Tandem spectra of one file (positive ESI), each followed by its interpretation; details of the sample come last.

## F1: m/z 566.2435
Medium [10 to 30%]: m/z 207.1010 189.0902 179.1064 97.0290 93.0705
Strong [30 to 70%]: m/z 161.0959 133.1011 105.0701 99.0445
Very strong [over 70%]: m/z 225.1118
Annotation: Ion C24H40NO14+, likely [M+NH4]+ of C24H36O14; structure open. Estimated probability 0.96. CE 27.5.
Assigned peaks: 93.0705 C7H9+; 97.0290 C5H5O2+; 99.0445 C5H7O2+; 105.0701 C8H9+; 133.1011 C10H13+; 161.0959 C11H13O+; 179.1064 C11H15O2+; 189.0902 C12H13O2+; 207.1010 C12H15O3+; 225.1118 C12H17O4+

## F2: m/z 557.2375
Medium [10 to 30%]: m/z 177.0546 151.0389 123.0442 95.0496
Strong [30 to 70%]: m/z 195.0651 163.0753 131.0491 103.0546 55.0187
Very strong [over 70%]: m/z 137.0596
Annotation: Ion formula C30H37O10+; adduct and structure open. Estimated probability 0.99. CE 27.5.
Assigned peaks: 55.0187 C3H3O+; 95.0496 C6H7O+; 103.0546 C8H7+; 123.0442 C7H7O2+; 131.0491 C9H7O+; 137.0596 C8H9O2+; 151.0389 C8H7O3+; 163.0753 C10H11O2+; 177.0546 C10H9O3+; 195.0651 C10H11O4+

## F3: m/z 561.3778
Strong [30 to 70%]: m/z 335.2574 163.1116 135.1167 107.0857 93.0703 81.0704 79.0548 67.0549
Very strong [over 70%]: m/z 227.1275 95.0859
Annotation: Ion formula C33H53O7+; adduct and structure open. Estimated probability 0.96. CE 27.5.
Assigned peaks: 67.0549 C5H7+; 79.0548 C6H7+; 81.0704 C6H9+; 93.0703 C7H9+; 95.0859 C7H11+; 107.0857 C8H11+; 135.1167 C10H15+; 163.1116 C11H15O+; 227.1275 C12H19O4+; 335.2574 C21H35O3+

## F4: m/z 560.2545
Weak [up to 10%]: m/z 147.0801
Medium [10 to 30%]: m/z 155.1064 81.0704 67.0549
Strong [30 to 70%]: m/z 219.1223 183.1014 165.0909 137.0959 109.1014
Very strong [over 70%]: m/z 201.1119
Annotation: Ion C22H42NO15+, likely [M+NH4]+ of C22H38O15; structure open. Estimated probability 0.99. CE 27.5.
Assigned peaks: 67.0549 C5H7+; 81.0704 C6H9+; 109.1014 C8H13+; 137.0959 C9H13O+; 147.0801 C10H11O+; 155.1064 C9H15O2+; 165.0909 C10H13O2+; 183.1014 C10H15O3+; 201.1119 C10H17O4+; 219.1223 C10H19O5+

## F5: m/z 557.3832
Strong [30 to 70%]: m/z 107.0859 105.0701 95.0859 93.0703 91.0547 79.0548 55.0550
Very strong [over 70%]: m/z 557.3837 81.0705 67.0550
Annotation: Ion formula C34H53O6+; adduct and structure open. Estimated probability 1.00. CE 27.5.
Assigned peaks: 55.0550 C4H7+; 67.0550 C5H7+; 79.0548 C6H7+; 81.0705 C6H9+; 91.0547 C7H7+; 93.0703 C7H9+; 95.0859 C7H11+; 105.0701 C8H9+; 107.0859 C8H11+; 557.3837 C34H53O6+ precursor

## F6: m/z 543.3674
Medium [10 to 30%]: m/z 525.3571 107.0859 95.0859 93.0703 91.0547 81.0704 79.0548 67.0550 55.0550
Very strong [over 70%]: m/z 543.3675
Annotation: Ion formula C33H51O6+; adduct and structure open. Estimated probability 0.98. CE 27.5.
Assigned peaks: 55.0550 C4H7+; 67.0550 C5H7+; 79.0548 C6H7+; 81.0704 C6H9+; 91.0547 C7H7+; 93.0703 C7H9+; 95.0859 C7H11+; 107.0859 C8H11+; 525.3571 C33H49O5+ (H2O lost); 543.3675 C33H51O6+ precursor

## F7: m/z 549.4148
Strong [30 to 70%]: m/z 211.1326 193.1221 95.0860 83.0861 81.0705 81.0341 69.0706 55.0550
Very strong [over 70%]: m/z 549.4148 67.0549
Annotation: Ion formula C33H57O6+; adduct and structure open. Estimated probability 0.98. CE 27.5.
Assigned peaks: 55.0550 C4H7+; 67.0549 C5H7+; 69.0706 C5H9+; 81.0341 C5H5O+; 81.0705 C6H9+; 83.0861 C6H11+; 95.0860 C7H11+; 193.1221 C12H17O2+; 211.1326 C12H19O3+; 549.4148 C33H57O6+ precursor

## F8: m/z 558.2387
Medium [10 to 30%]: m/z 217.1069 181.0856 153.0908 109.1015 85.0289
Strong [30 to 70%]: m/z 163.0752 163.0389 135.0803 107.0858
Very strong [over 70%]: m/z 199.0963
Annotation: Ion C22H40NO15+, likely [M+NH4]+ of C22H36O15; structure open. Estimated probability 0.99. CE 27.5.
Assigned peaks: 85.0289 C4H5O2+; 107.0858 C8H11+; 109.1015 C8H13+; 135.0803 C9H11O+; 153.0908 C9H13O2+; 163.0389 C9H7O3+; 163.0752 C10H11O2+; 181.0856 C10H13O3+; 199.0963 C10H15O4+; 217.1069 C10H17O5+

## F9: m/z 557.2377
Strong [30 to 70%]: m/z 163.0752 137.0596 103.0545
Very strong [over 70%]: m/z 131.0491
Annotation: Ion formula C30H37O10+; adduct and structure open. Estimated probability 0.97. CE 27.5.
Assigned peaks: 103.0545 C8H7+; 131.0491 C9H7O+; 137.0596 C8H9O2+; 163.0752 C10H11O2+

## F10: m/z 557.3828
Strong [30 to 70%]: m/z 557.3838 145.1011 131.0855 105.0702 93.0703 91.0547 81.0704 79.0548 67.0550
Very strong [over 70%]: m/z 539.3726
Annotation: Ion formula C34H53O6+; adduct and structure open. Estimated probability 1.00. CE 27.5.
Assigned peaks: 67.0550 C5H7+; 79.0548 C6H7+; 81.0704 C6H9+; 91.0547 C7H7+; 93.0703 C7H9+; 105.0702 C8H9+; 131.0855 C10H11+; 145.1011 C11H13+; 539.3726 C34H51O5+ (H2O lost); 557.3838 C34H53O6+ precursor

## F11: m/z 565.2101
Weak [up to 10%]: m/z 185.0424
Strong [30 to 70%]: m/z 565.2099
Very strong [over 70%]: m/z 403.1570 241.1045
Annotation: Ion C22H38NaO15+, likely [M+Na]+ of C22H38O15; structure open. Estimated probability 0.97. CE 27.5.
Assigned peaks: 185.0424 C6H10NaO5+; 241.1045 C10H18NaO5+; 403.1570 C16H28NaO10+; 565.2099 C22H38NaO15+ precursor

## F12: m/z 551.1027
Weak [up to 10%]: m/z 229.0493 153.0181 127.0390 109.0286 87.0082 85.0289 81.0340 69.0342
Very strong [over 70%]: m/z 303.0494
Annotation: Quercetin 3-O-malonylglucoside, C24H22O15, [M+H]+, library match (level 2). SMILES O(CC1OC(Oc2c(-c3ccc(O)c(O)c3)oc3cc(O)cc(O)c3c2=O)C(O)C(O)C1O)C(=O)CC(=O)O Isomers are not excluded. Class: Phenylpropanoids and polyketides > Flavonoids. CE 27.5.
Assigned peaks: 69.0342 C4H5O+; 81.0340 C5H5O+; 85.0289 C4H5O2+; 87.0082 C3H3O3+; 109.0286 C6H5O2+; 127.0390 C6H7O3+; 153.0181 C7H5O4+; 229.0493 C13H9O4+; 303.0494 C15H11O7+

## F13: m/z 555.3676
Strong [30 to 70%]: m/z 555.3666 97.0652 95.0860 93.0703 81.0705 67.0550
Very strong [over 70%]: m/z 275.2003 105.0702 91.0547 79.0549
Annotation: Ion formula C34H51O6+; adduct and structure open. Estimated probability 0.98. CE 27.5.
Assigned peaks: 67.0550 C5H7+; 79.0549 C6H7+; 81.0705 C6H9+; 91.0547 C7H7+; 93.0703 C7H9+; 95.0860 C7H11+; 97.0652 C6H9O+; 105.0702 C8H9+; 275.2003 C18H27O2+; 555.3666 C34H51O6+ precursor

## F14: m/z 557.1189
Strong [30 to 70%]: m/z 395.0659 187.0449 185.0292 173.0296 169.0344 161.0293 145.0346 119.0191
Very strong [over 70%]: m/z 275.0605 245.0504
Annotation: Unknown. CE 27.5.

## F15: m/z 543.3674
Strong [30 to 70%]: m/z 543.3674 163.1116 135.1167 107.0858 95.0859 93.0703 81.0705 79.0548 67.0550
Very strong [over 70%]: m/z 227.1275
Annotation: Ion formula C33H51O6+; adduct and structure open. Estimated probability 0.94. CE 27.5.
Assigned peaks: 67.0550 C5H7+; 79.0548 C6H7+; 81.0705 C6H9+; 93.0703 C7H9+; 95.0859 C7H11+; 107.0858 C8H11+; 135.1167 C10H15+; 163.1116 C11H15O+; 227.1275 C12H19O4+; 543.3674 C33H51O6+ precursor

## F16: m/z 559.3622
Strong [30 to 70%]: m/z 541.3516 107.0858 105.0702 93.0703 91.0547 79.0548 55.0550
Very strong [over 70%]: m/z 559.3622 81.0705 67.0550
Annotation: Ion formula C33H51O7+; adduct and structure open. Estimated probability 0.95. CE 27.5.
Assigned peaks: 55.0550 C4H7+; 67.0550 C5H7+; 79.0548 C6H7+; 81.0705 C6H9+; 91.0547 C7H7+; 93.0703 C7H9+; 105.0702 C8H9+; 107.0858 C8H11+; 541.3516 C33H49O6+ (H2O lost); 559.3622 C33H51O7+ precursor

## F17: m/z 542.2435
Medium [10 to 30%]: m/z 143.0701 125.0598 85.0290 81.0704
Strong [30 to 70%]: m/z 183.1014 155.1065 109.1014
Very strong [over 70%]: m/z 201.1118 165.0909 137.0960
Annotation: Ion C22H40NO14+, likely [M+NH4]+ of C22H36O14; structure open. Estimated probability 0.97. CE 27.5.
Assigned peaks: 81.0704 C6H9+; 85.0290 C4H5O2+; 109.1014 C8H13+; 125.0598 C7H9O2+; 137.0960 C9H13O+; 143.0701 C7H11O3+; 155.1065 C9H15O2+; 165.0909 C10H13O2+; 183.1014 C10H15O3+; 201.1118 C10H17O4+

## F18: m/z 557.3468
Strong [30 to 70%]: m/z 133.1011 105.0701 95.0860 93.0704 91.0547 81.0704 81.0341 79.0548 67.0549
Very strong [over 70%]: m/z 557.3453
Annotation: Ion formula C33H49O7+; adduct and structure open. Estimated probability 0.93. CE 27.5.
Assigned peaks: 67.0549 C5H7+; 79.0548 C6H7+; 81.0341 C5H5O+; 81.0704 C6H9+; 91.0547 C7H7+; 93.0704 C7H9+; 95.0860 C7H11+; 105.0701 C8H9+; 133.1011 C10H13+; 557.3453 C33H49O7+ precursor

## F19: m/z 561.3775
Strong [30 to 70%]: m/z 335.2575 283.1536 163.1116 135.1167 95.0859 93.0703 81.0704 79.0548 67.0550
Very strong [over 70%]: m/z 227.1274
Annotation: Ion formula C33H53O7+; adduct and structure open. Estimated probability 0.96. CE 27.5.
Assigned peaks: 67.0550 C5H7+; 79.0548 C6H7+; 81.0704 C6H9+; 93.0703 C7H9+; 95.0859 C7H11+; 135.1167 C10H15+; 163.1116 C11H15O+; 227.1274 C12H19O4+; 283.1536 C15H23O5+; 335.2575 C21H35O3+

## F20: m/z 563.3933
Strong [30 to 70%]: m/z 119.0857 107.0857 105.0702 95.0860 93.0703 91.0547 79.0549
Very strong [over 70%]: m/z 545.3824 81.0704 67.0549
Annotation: Ion formula C33H55O7+; adduct and structure open. Estimated probability 0.96. CE 27.5.
Assigned peaks: 67.0549 C5H7+; 79.0549 C6H7+; 81.0704 C6H9+; 91.0547 C7H7+; 93.0703 C7H9+; 95.0860 C7H11+; 105.0702 C8H9+; 107.0857 C8H11+; 119.0857 C9H11+; 545.3824 C33H53O6+ (H2O lost)

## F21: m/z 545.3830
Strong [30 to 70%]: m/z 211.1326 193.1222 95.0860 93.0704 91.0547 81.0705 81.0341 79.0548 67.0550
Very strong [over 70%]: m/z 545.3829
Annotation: Ion formula C33H53O6+; adduct and structure open. Estimated probability 0.94. CE 27.5.
Assigned peaks: 67.0550 C5H7+; 79.0548 C6H7+; 81.0341 C5H5O+; 81.0705 C6H9+; 91.0547 C7H7+; 93.0704 C7H9+; 95.0860 C7H11+; 193.1222 C12H17O2+; 211.1326 C12H19O3+; 545.3829 C33H53O6+ precursor

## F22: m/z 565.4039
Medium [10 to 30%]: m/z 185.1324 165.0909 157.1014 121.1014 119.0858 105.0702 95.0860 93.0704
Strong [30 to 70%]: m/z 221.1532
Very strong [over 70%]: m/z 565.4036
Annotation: Ion formula C40H53O2+; adduct and structure open. Likely class: Prenol lipids. Estimated probability 0.99. CE 27.5.
Assigned peaks: 93.0704 C7H9+; 95.0860 C7H11+; 105.0702 C8H9+; 119.0858 C9H11+; 121.1014 C9H13+; 157.1014 C12H13+; 165.0909 C10H13O2+; 185.1324 C14H17+; 221.1532 C14H21O2+; 565.4036 C40H53O2+ precursor
Ranked candidates for C40H52O2 [M+H]+: Alloxanthin, CC(C#CC1=C(C)CC(O)CC1(C)C)=CC=CC(C)=CC=CC=C(C)C=CC=C(C)C#CC1=C(C)CC(O)CC1(C)C (0.07); CC(C#CC1=C(C)C=CCC1(C)C)=CC=CC(C)=CC=CC=C(C)C=CC=C(C)C=CC12OC(CC1(C)C)CC2(C)O (in silico) (0.03); none of these (0.90)

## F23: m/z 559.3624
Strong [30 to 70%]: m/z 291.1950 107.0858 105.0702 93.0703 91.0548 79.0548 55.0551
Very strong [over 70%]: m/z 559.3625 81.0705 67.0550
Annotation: Ion formula C33H51O7+; adduct and structure open. Estimated probability 0.95. CE 27.5.
Assigned peaks: 55.0551 C4H7+; 67.0550 C5H7+; 79.0548 C6H7+; 81.0705 C6H9+; 91.0548 C7H7+; 93.0703 C7H9+; 105.0702 C8H9+; 107.0858 C8H11+; 291.1950 C18H27O3+; 559.3625 C33H51O7+ precursor

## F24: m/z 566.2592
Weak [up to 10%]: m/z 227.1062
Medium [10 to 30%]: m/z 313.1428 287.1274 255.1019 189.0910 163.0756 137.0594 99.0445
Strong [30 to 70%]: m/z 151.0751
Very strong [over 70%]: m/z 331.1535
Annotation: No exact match. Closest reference: Icariside E4, COc1cc(C2Oc3c(OC)cc(CCCO)cc3C2CO)ccc1OC1OC(C)C(O)C(O)C1O ([M+NH4]+ 524.2490), shifted by +42.0106 (+C2H2O). Likely C28H36O11, observed as [M+NH4]+. The link is tentative. CE 27.5.
Assigned peaks: 137.0594 C8H9O2+; 151.0751 C9H11O2+; 163.0756 C10H11O2+; 189.0910 C12H13O2+; 227.1062 C15H15O2+; 255.1019 C16H15O3+; 287.1274 C17H19O4+; 313.1428 C19H21O4+; 331.1535 C19H23O5+

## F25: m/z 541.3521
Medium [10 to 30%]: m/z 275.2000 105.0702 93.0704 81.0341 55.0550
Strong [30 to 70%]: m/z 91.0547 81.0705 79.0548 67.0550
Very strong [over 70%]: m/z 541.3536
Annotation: Ion formula C33H49O6+; adduct and structure open. Estimated probability 0.97. CE 27.5.
Assigned peaks: 55.0550 C4H7+; 67.0550 C5H7+; 79.0548 C6H7+; 81.0341 C5H5O+; 81.0705 C6H9+; 91.0547 C7H7+; 93.0704 C7H9+; 105.0702 C8H9+; 275.2000 C18H27O2+; 541.3536 C33H49O6+ precursor

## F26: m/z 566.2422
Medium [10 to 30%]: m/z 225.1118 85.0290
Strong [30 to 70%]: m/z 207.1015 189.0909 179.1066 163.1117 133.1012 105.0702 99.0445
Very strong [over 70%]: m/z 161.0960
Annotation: Ion C24H40NO14+, likely [M+NH4]+ of C24H36O14; structure open. Estimated probability 0.95. CE 27.5.
Assigned peaks: 85.0290 C4H5O2+; 99.0445 C5H7O2+; 105.0702 C8H9+; 133.1012 C10H13+; 161.0960 C11H13O+; 163.1117 C11H15O+; 179.1066 C11H15O2+; 189.0909 C12H13O2+; 207.1015 C12H15O3+; 225.1118 C12H17O4+

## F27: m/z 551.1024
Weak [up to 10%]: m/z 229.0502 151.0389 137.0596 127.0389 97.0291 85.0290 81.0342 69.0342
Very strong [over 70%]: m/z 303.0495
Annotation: Level 2: Quercetin 3-O-malonylglucoside | C24H22O15 | [M+H]+ | O=C(O)CC(=O)OCC1OC(Oc2c(-c3ccc(O)c(O)c3)oc3cc(O)cc(O)c3c2=O)C(O)C(O)C1O Regioisomers cannot be ruled out by MS2. CE 27.5.
Assigned peaks: 69.0342 C4H5O+; 81.0342 C5H5O+; 85.0290 C4H5O2+; 97.0291 C5H5O2+; 127.0389 C6H7O3+; 229.0502 C13H9O4+; 303.0495 C15H11O7+

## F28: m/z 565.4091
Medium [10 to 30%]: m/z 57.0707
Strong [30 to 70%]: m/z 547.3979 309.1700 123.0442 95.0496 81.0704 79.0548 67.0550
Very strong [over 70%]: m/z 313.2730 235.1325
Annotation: Formula C33H56O7 ([M+H]+), rings plus double bonds: 6. No structure assigned. CE 27.5.
Assigned peaks: 57.0707 C4H9+; 67.0550 C5H7+; 79.0548 C6H7+; 81.0704 C6H9+; 95.0496 C6H7O+; 123.0442 C7H7O2+; 235.1325 C14H19O3+; 309.1700 C17H25O5+; 313.2730 C19H37O3+; 547.3979 C33H55O6+ (H2O lost)

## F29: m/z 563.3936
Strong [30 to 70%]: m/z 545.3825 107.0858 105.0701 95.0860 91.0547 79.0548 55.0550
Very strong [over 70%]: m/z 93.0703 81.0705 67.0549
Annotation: Ion formula C33H55O7+; adduct and structure open. Estimated probability 0.96. CE 27.5.
Assigned peaks: 55.0550 C4H7+; 67.0549 C5H7+; 79.0548 C6H7+; 81.0705 C6H9+; 91.0547 C7H7+; 93.0703 C7H9+; 95.0860 C7H11+; 105.0701 C8H9+; 107.0858 C8H11+; 545.3825 C33H53O6+ (H2O lost)

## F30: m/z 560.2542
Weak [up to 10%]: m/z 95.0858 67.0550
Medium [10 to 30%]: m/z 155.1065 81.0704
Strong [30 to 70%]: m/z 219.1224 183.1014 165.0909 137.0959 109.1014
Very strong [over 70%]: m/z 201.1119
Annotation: Ion C22H42NO15+, likely [M+NH4]+ of C22H38O15; structure open. Estimated probability 0.99. CE 27.5.
Assigned peaks: 67.0550 C5H7+; 81.0704 C6H9+; 95.0858 C7H11+; 109.1014 C8H13+; 137.0959 C9H13O+; 155.1065 C9H15O2+; 165.0909 C10H13O2+; 183.1014 C10H15O3+; 201.1119 C10H17O4+; 219.1224 C10H19O5+

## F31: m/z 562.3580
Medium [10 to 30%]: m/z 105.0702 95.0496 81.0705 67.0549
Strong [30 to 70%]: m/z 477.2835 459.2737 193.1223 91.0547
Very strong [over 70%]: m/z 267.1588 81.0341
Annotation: Ion C28H52NO10+, likely [M+NH4]+ of C28H48O10; structure open. Estimated probability 0.98. CE 27.5.
Assigned peaks: 67.0549 C5H7+; 81.0341 C5H5O+; 81.0705 C6H9+; 91.0547 C7H7+; 95.0496 C6H7O+; 105.0702 C8H9+; 193.1223 C12H17O2+; 267.1588 C15H23O4+; 459.2737 C27H39O6+; 477.2835 C27H41O7+ (CH11NO3 lost)

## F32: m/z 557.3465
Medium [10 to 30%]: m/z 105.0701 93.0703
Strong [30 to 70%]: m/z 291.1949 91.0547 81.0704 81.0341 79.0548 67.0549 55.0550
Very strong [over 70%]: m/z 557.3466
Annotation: Ion formula C33H49O7+; adduct and structure open. Estimated probability 0.93. CE 27.5.
Assigned peaks: 55.0550 C4H7+; 67.0549 C5H7+; 79.0548 C6H7+; 81.0341 C5H5O+; 81.0704 C6H9+; 91.0547 C7H7+; 93.0703 C7H9+; 105.0701 C8H9+; 291.1949 C18H27O3+; 557.3466 C33H49O7+ precursor

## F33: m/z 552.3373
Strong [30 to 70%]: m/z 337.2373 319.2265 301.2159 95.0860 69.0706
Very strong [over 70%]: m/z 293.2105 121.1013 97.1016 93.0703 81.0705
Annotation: Ion C26H50NO11+, likely [M+NH4]+ of C26H46O11; structure open. Estimated probability 0.92. CE 27.5.
Assigned peaks: 69.0706 C5H9+; 81.0705 C6H9+; 93.0703 C7H9+; 95.0860 C7H11+; 97.1016 C7H13+; 121.1013 C9H13+; 293.2105 C18H29O3+; 301.2159 C20H29O2+

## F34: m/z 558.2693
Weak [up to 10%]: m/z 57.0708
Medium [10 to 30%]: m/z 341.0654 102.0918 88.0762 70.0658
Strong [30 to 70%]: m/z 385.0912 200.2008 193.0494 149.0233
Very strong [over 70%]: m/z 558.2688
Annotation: The ion is best explained as C30H40NO9+. CE 27.5.
Assigned peaks: 57.0708 C4H9+; 70.0658 C4H8N+; 88.0762 C4H10NO+; 102.0918 C5H12NO+; 149.0233 C8H5O3+; 193.0494 C10H9O4+; 200.2008 C12H26NO+; 341.0654 C18H13O7+; 385.0912 C20H17O8+; 558.2688 C30H40NO9+ precursor

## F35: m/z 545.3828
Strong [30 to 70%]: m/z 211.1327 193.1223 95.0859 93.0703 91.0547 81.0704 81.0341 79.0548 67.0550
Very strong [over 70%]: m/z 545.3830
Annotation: Ion formula C33H53O6+; adduct and structure open. Estimated probability 0.94. CE 27.5.
Assigned peaks: 67.0550 C5H7+; 79.0548 C6H7+; 81.0341 C5H5O+; 81.0704 C6H9+; 91.0547 C7H7+; 93.0703 C7H9+; 95.0859 C7H11+; 193.1223 C12H17O2+; 211.1327 C12H19O3+; 545.3830 C33H53O6+ precursor

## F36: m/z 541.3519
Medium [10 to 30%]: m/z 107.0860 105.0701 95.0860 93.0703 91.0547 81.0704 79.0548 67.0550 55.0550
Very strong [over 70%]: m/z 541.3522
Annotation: Ion formula C33H49O6+; adduct and structure open. Estimated probability 0.94. CE 27.5.
Assigned peaks: 55.0550 C4H7+; 67.0550 C5H7+; 79.0548 C6H7+; 81.0704 C6H9+; 91.0547 C7H7+; 93.0703 C7H9+; 95.0860 C7H11+; 105.0701 C8H9+; 107.0860 C8H11+; 541.3522 C33H49O6+ precursor

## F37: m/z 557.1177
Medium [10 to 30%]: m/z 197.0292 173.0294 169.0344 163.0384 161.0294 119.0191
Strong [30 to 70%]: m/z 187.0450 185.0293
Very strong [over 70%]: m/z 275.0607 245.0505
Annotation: No confident match or formula. CE 27.5.

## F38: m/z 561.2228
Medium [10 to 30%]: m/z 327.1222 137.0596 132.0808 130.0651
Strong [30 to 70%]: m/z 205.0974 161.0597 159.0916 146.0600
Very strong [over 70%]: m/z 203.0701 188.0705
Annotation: Ion C31H33N2O8+, likely [M+H]+ of C31H32N2O8; structure open. Estimated probability 0.98. CE 27.5.
Assigned peaks: 130.0651 C9H8N+; 132.0808 C9H10N+; 137.0596 C8H9O2+; 146.0600 C9H8NO+; 159.0916 C10H11N2+; 161.0597 C10H9O2+; 188.0705 C11H10NO2+; 203.0701 C12H11O3+; 205.0974 C11H13N2O2+; 327.1222 C19H19O5+
Ranked candidates for C31H32N2O8 [M+H]+: COc1cc(C2Oc3c(OC)cc(CCC(=O)NC(Cc4c[nH]c5ccccc45)C(=O)O)cc3C2CO)ccc1O (in silico) (0.23); none of these (0.77)

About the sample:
Study organism: Kadsura longipedunculata
Acquired on: Q Exactive
Project: Reference metabolome of Kadsura longipedunculata, several tissues, redundant spectra removed
